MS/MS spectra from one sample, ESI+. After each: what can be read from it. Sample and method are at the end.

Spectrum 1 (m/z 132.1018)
69.070	48	C5H9+ (CH5NO2 lost)
72.937	101
86.096	999	C5H12N+ (CH2O2 lost)
87.100	35
88.004	30
90.903	47
90.948	62
97.009	23
99.003	55
113.964	74
122.019	106
132.102	23	C6H14NO2+ (precursor)
What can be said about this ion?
C6H14NO2+; most likely C6H13NO2 as [M+H]+. No structure assigned. Retention 4 s.
Possible structures for C6H13NO2 [M+H]+ (probability): Leucine, CC(C)CC(N)C(=O)O, p=17%; Isoleucine, CCC(C)C(N)C(=O)O, p=12%; Norleucine, CCCCC(N)C(=O)O, p=5%; something else, p=66%

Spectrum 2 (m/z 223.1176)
73.029	999	C3H5O2+
89.060	481	C4H9O2+
107.070	39
132.958	28
133.086	171	C6H13O3+ (C3H6O3 lost)
151.097	31
155.975	163
156.983	53
174.993	28
177.956	105
195.123	96	C8H19O5+ (CO lost)
199.997	20
200.972	114
What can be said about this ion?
C9H19O6+; most likely C9H18O6 as [M+H]+. No structure assigned. Class: Carboxylic acids and derivatives. Retention 4 s.
Possible structures for C9H18O6 [M+H]+ (probability): 2-[2-[2-(2-hydroxyethoxy)ethoxy]ethoxy]ethyl formate, O=COCCOCCOCCOCCO, p=62%; something else, p=38%

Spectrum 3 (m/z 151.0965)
56.050	55
67.935	43
89.060	999	C4H9O2+ (C2H6O2 lost)
92.900	56
99.003	104
100.024	118
104.071	44
105.003	62
105.070	74
107.049	57
107.086	49
118.035	48
122.019	213
128.019	253
132.004	46
132.065	112
133.927	25
146.030	48
What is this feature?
C6H15O4+; most likely C6H14O4 as [M+H]+. No structure assigned. Retention 4 s.
Possible structures for C6H14O4 [M+H]+ (probability): Triethylene glycol, OCCOCCOCCO, p=56%; something else, p=44%

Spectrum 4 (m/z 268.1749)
73.029	999	C3H5O2+
74.032	24
89.060	737	C4H9O2+
90.063	57
133.086	334	C6H13O3+
134.089	26
177.112	25
195.122	133	C8H19O5+ (C3H7NO lost)
223.117	27
239.149	88	C10H23O6+ (CH3N lost)
What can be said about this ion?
C11H26NO6+; most likely C11H22O6 as [M+NH4]+. No structure assigned. Retention 5 s.
Possible structures for C11H22O6 [M+NH4]+ (probability): CCOCCOCCOCCOCCOC=O (in silico), p=10%; 3-[2-[2-[2-(2-hydroxyethoxy)ethoxy]ethoxy]ethoxy]propanal, O=CCCOCCOCCOCCOCCO, p=9%; 2-[2-[2-[2-(oxiran-2-ylmethoxy)ethoxy]ethoxy]ethoxy]ethanol, OCCOCCOCCOCCOCC1CO1, p=4%; something else, p=77%

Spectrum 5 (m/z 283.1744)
73.029	144
87.044	67	C4H7O2+
89.060	999	C4H9O2+ (piece *CCOCCO)
107.071	29
133.086	431	C6H13O3+ (piece *CCOCCOCCO)
177.112	71	C8H17O4+ (piece *CCOCCOCCOCCO)
195.123	21	C8H19O5+ (piece *OCCOCCOCCOCCO)
239.149	195	C10H23O6+ (C2H4O lost)
283.174	50	C12H27O7+ (precursor)
What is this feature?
[M+H]+, C12H26O7, OCCOCCOCCOCCOCCOCCO, Hexaethylene glycol [level 2]. (Organooxygen compounds). Retention 5 s.

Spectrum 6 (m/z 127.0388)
56.965	45
67.935	28
69.034	31
71.049	22
81.034	353	C5H5O+ (CH2O2 lost)
82.065	32
84.960	381
102.970	96
109.028	999	C6H5O2+ (H2O lost)
110.032	40
120.981	50
127.039	205	C6H7O3+ (precursor)
What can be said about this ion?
Composition C6H7O3+; not identified further. Retention 6 s.

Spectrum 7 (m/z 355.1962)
73.029	863	C3H5O2+
87.044	29
89.060	999	C4H9O2+
133.086	516	C6H13O3+
177.111	122	C8H17O4+
239.149	21
283.173	117
Which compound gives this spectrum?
C15H31O9+; most likely C15H30O9 as [M+H]+. No structure assigned. Retention 7 s.
Possible structures for C15H30O9 [M+H]+ (probability): O=COCCOCCOCCOCCOCCOCCOCCO (in silico), p=22%; something else, p=78%

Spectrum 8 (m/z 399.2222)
57.070	21
71.086	42	C5H11+
73.029	999	C3H5O2+
87.044	34
89.060	814	C4H9O2+
101.060	23
111.044	39
129.055	30
133.086	429	C6H13O3+
147.065	29
177.112	41	C8H17O4+
227.822	24
324.669	25
327.202	24
394.731	22
Annotation?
C17H35O10+; most likely C17H34O10 as [M+H]+. No structure assigned. Retention 8 s.
Possible structures for C17H34O10 [M+H]+ (probability): O=COCCOCCOCCOCCOCCOCCOCCOCCO (in silico), p=17%; O=C(O)CCOCCOCCOCCOCCOCCOCCOCCO, p=15%; something else, p=68%

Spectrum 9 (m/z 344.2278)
87.044	27
89.060	999	C4H9O2+ (piece *CCOCCO)
133.086	623	C6H13O3+ (piece *CCOCCOCCO)
177.112	123	C8H17O4+ (piece *CCOCCOCCOCCO)
206.809	27
210.825	25
250.938	37
281.302	24
327.200	286	C14H31O8+ (NH3 lost)
Annotation?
[M+NH4]+ of C14H30O8: heptaethylene glycol, OCCOCCOCCOCCOCCOCCOCCO. Class: Organooxygen compounds. Retention 8 s.
Possible structures for C14H30O8 [M+NH4]+ (probability): heptaethylene glycol, OCCOCCOCCOCCOCCOCCOCCO, p=96%; something else, p=4%

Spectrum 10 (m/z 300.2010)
87.044	29
89.060	999	C4H9O2+ (piece *CCOCCO)
107.070	24
133.086	521	C6H13O3+ (piece *CCOCCOCCO)
147.877	21
177.112	135
195.123	21
283.174	403	C12H27O7+ (NH3 lost)
What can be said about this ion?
[M+NH4]+ of C12H26O7: Hexaethylene glycol, OCCOCCOCCOCCOCCOCCO. Class: Organooxygen compounds. Retention 10 s.
Possible structures for C12H26O7 [M+NH4]+ (probability): Hexaethylene glycol, OCCOCCOCCOCCOCCOCCO, p=95%; something else, p=5%

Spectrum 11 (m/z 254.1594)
55.935	29
57.070	42	C4H9+
73.029	131	C3H5O2+
84.960	168
87.044	999	C4H7O2+
89.060	112	C4H9O2+
99.034	31
103.039	68	C4H7O3+
109.101	31
131.034	46	C5H7O4+
131.070	139	C6H11O3+
151.096	72	C6H15O4+
201.920	33
213.923	413
219.123	67	C10H19O5+ (H2O + NH3 lost)
231.934	132
Which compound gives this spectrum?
C10H24NO6+; most likely C10H20O6 as [M+NH4]+. No structure assigned. Retention 10 s.
Possible structures for C10H20O6 [M+NH4]+ (probability): O=CCOCCOCCOCCOCCO, p=15%; 2-[2-[2-(2-hydroxyethoxy)ethoxy]ethoxy]ethyl acetate, CC(=O)OCCOCCOCCOCCO (in silico), p=3%; something else, p=82%

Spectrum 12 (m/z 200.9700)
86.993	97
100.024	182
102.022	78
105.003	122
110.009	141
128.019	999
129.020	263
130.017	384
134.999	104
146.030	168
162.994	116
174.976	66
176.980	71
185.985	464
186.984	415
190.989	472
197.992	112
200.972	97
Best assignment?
Unassigned. Retention 14 s.

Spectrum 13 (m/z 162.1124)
60.081	204	C3H10N+
85.028	55	C4H5O2+ (C3H11NO lost)
102.091	63	C5H12NO+ (C2H4O2 lost)
103.039	264	C4H7O3+ (C3H9N lost)
104.042	6
118.086	10
133.034	16
134.036	10
135.032	7
140.003	7
145.034	6
149.008	10
162.112	999	C7H16NO3+ (precursor)
Best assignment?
Composition C7H16NO3+; not identified further. Retention 15 s.

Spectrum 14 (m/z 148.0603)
56.050	25	C3H6N+ (C2H4O4 lost)
74.006	64
84.044	999	C4H6NO+ (CH2O2 + H2O lost)
85.028	24	C4H5O2+ (CH5NO2 lost)
85.048	28
87.044	25
88.039	155
88.047	40
102.055	334	C4H8NO2+ (CH2O2 lost)
120.011	62
130.050	258	C5H8NO3+ (H2O lost)
148.060	72	C5H10NO4+ (precursor)
Which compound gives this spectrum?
[M+H]+ of glutamic acid (C5H9NO4); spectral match. NC(CCC(=O)O)C(=O)O. Retention 16 s.

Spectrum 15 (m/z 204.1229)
60.045	51	C2H6NO+
60.081	220	C3H10N+
82.065	55	C5H8N+
84.044	46	C4H6NO+
85.028	999	C4H5O2+
88.039	55	C3H6NO2+
116.071	61	C5H10NO2+ (C4H8O2 lost)
126.055	58	C6H8NO2+ (C3H10O2 lost)
128.070	746	C6H10NO2+ (C3H8O2 lost)
129.074	35
130.050	39
138.055	106	C7H8NO2+ (C2H10O2 lost)
144.066	65	C6H10NO3+ (C3H8O lost)
144.102	40
145.049	158	C6H9O4+ (C3H9N lost)
158.081	60	C7H12NO3+ (C2H6O lost)
195.017	35
204.123	454	C9H18NO4+ (precursor)
Annotation?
Composition C9H18NO4+; not identified further. Retention 20 s.

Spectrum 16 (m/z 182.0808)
91.054	70	C7H7+ (C2H5NO3 lost)
95.049	28	C6H7O+ (C3H5NO2 lost)
119.049	227	C8H7O+ (CH5NO2 lost)
123.044	381	C7H7O2+ (C2H5NO lost)
136.076	999	C8H10NO+ (CH2O2 lost)
137.079	42
147.044	190	C9H7O2+ (H2O + NH3 lost)
165.055	411	C9H9O3+ (NH3 lost)
166.058	24
182.081	38	C9H12NO3+ (precursor)
Annotation?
Putatively Tyrosine (C9H11NO3, [M+H]+): NC(Cc1ccc(O)cc1)C(=O)O. Retention 21 s.

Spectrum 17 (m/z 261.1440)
69.070	35	C5H9+
84.081	162	C5H10N+
86.096	999	C5H12N+
87.100	22
129.102	35	C6H13N2O+
130.050	53	C5H8NO3+
147.076	31	C5H11N2O3+
148.060	185	C5H10NO4+
261.144	72	C11H21N2O5+ (precursor)
Which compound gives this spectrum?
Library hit: Leu-Glu; C11H20N2O5; [M+H]+; CC(C)CC(N)C(=O)NC(CCC(=O)O)C(=O)O. Stereochemistry is not determined. Retention 23 s.

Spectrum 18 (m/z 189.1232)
58.066	70	C3H8N+
72.081	989	C4H10N+
80.050	241	C5H6N+
82.065	68	C5H8N+
84.081	68	C5H10N+
86.096	399	C5H12N+
98.060	122	C5H8NO+ (C3H9NO2 lost)
101.060	89	C5H9O2+ (C3H8N2O lost)
112.076	323	C6H10NO+ (C2H7NO2 lost)
118.086	999	C5H12NO2+ (C3H5NO lost)
126.055	57	C6H8NO2+ (C2H9NO lost)
128.070	83	C6H10NO2+ (C2H7NO lost)
130.086	154	C6H12NO2+ (C2H5NO lost)
142.086	65	C7H12NO2+ (CH5NO lost)
143.118	262	C7H15N2O+ (CH2O2 lost)
144.102	71	C7H14NO2+ (CH3NO lost)
158.081	865	C7H12NO3+ (CH5N lost)
189.123	96	C8H17N2O3+ (precursor)
Best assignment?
C8H17N2O3+; most likely C8H16N2O3 as [M+H]+. No structure assigned. Retention 23 s.
Possible structures for C8H16N2O3 [M+H]+ (probability): Ala-Val, CC(N)C(=O)NC(C(=O)O)C(C)C, p=8%; 3-methyl-2-[[2-(methylamino)acetyl]amino]butanoic acid, CNCC(=O)NC(C(=O)O)C(C)C (in silico), p=5%; something else, p=87%

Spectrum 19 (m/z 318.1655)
72.081	509	C4H10N+
84.044	94	C4H6NO+
86.096	999	C5H12N+
102.055	113	C4H8NO2+
128.071	405	C6H10NO2+
130.050	117	C5H8NO3+
143.118	280	C7H15N2O+
148.060	126	C5H10NO4+
157.134	299	C8H17N2O+
158.081	180	C7H12NO3+
166.123	101	C10H16NO+
171.149	109	C9H19N2O+
185.128	107	C9H17N2O2+
187.071	130	C7H11N2O4+
201.087	102	C8H13N2O4+
201.123	129	C9H17N2O3+
215.139	100	C10H19N2O3+
229.118	96	C10H17N2O4+ (C3H7NO2 lost)
What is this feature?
C13H24N3O6+; most likely C13H23N3O6 as [M+H]+. No structure assigned. Retention 24 s.

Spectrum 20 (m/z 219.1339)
60.045	999	C2H6NO+
72.081	202	C4H10N+
74.060	108	C3H8NO+
85.028	83
86.096	901	C5H12N+
87.055	79	C3H7N2O+
88.039	61
88.112	180
128.107	82	C7H14NO+ (C2H5NO3 lost)
132.102	886	C6H14NO2+ (C3H5NO2 lost)
146.081	86
172.097	70	C8H14NO3+ (CH5NO lost)
172.943	124
173.128	803	C8H17N2O2+ (CH2O2 lost)
190.953	139
201.123	82	C9H17N2O3+ (H2O lost)
202.144	438
219.134	187	C9H19N2O4+ (precursor)
Best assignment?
Formula C9H18N2O4, ion [M+H]+. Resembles Serylleucine (C(O)C(N)C(=O)NC(CC(C)C)C(=O)O) but not peak for peak; possibly an isomer. Alternative with the same formula: Ser-Ile (CCC(C)C(NC(=O)C(N)CO)C(=O)O). Retention 25 s.

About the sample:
Source given for the study: environmental samples
Acquired on: Q Exactive
Preparation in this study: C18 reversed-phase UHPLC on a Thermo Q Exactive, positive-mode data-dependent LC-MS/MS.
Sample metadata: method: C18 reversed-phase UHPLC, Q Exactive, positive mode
Project: EMP 500 Metabolomics
Tags: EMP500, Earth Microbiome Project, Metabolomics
